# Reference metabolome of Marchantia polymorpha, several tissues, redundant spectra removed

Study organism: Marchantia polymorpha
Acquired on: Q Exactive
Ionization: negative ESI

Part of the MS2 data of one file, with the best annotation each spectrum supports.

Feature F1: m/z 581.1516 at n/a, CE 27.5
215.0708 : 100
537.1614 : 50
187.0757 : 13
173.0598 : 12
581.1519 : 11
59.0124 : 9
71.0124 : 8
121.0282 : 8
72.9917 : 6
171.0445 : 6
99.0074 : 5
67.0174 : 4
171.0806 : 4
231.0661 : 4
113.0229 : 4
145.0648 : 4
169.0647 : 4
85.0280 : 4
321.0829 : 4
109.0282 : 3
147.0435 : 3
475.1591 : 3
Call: C20H22FN10O10- fits the precursor and fragments; [M-H]- of C20H23FN10O10. Structure not assigned.
Fragment ions: 581.1519: C20H22FN10O10- (precursor) | 537.1614: C19H22FN10O8- loss of CO2 | 215.0708: C6H8FN6O2-

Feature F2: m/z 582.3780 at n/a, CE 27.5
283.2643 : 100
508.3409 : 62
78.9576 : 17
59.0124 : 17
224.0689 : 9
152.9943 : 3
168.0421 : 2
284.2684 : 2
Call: C26H54NO7P, seen as [M+CH3COO]-: LPC 18:0.
Fragment ions: 508.3409: C25H51NO7P- loss of C3H6O2 | 283.2643: C18H35O2-

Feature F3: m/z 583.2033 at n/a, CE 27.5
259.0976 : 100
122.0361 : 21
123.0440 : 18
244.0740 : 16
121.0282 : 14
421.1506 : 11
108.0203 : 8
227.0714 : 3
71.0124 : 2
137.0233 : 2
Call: Ion C27H35O14-, likely [M-H]- of C27H36O14; structure open. (p = 0.97).
Fragment ions: 421.1506: C21H25O9- loss of C6H10O5 | 259.0976: C15H15O4- | 244.0740: C14H12O4-•

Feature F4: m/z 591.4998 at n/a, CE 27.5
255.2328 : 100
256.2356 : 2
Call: Composition C37H67O5-; not identified further. (p = 0.96).
Fragment ions: 255.2328: C16H31O2-

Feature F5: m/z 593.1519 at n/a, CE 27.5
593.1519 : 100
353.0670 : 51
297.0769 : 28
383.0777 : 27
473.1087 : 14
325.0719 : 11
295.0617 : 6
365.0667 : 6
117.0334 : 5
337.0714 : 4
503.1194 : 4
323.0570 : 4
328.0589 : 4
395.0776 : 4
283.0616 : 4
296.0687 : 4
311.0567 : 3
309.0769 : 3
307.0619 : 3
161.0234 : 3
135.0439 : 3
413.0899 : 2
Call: C27H30O15, seen as [M-H]-. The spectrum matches Vicenin 2, O=c1cc(-c2ccc(O)cc2)oc2c(C3OC(CO)C(O)C(O)C3O)c(O)c(C3OC(CO)C(O)C(O)C3O)c(O)c12 (MSI level 2).
Fragment ions: 593.1519: C27H29O15- (precursor) | 503.1194: C24H23O12- loss of C3H6O3 | 473.1087: C23H21O11- loss of C4H8O4 | 413.0899: C21H17O9- loss of C6H12O6 | 395.0776: C21H15O8- loss of C6H14O7 | 383.0777: C20H15O8- | 365.0667: C20H13O7- | 353.0670: C19H13O7- | 325.0719: C18H13O6- | 323.0570: C18H11O6- | 311.0567: C17H11O6- | 309.0769: C18H13O5- | 307.0619: C18H11O5- | 297.0769: C17H13O5- | 295.0617: C17H11O5- | 283.0616: C16H11O5-

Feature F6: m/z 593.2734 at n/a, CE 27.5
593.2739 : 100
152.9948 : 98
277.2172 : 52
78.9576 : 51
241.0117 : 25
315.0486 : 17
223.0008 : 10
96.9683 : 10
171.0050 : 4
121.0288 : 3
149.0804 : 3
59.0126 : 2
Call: Level 3: LPI 18:3 | C27H47O12P | [M-H]-. Double-bond position and branching are not determined.
Fragment ions: 593.2739: C27H46O12P- (precursor) | 315.0486: C9H16O10P- | 277.2172: C18H29O2- | 241.0117: C6H10O8P-

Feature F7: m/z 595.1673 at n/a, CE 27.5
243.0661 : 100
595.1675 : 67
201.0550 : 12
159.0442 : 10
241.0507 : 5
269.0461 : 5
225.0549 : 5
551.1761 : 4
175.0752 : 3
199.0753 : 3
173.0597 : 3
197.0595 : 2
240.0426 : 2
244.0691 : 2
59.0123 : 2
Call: Ion C27H31O15-, likely [M-H]- of C27H32O15; structure open. Likely class: Stilbenes. (p = 0.96).
Fragment ions: 595.1675: C27H31O15- (precursor) | 269.0461: C15H9O5- | 243.0661: C14H11O4- | 241.0507: C14H9O4-

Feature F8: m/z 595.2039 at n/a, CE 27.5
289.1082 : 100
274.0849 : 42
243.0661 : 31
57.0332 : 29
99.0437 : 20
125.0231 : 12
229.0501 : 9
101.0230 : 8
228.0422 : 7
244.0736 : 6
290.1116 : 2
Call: Composition C28H35O14-; not identified further. (p = 0.90).
Fragment ions: 289.1082: C16H17O5- | 274.0849: C15H14O5-• | 243.0661: C14H11O4-
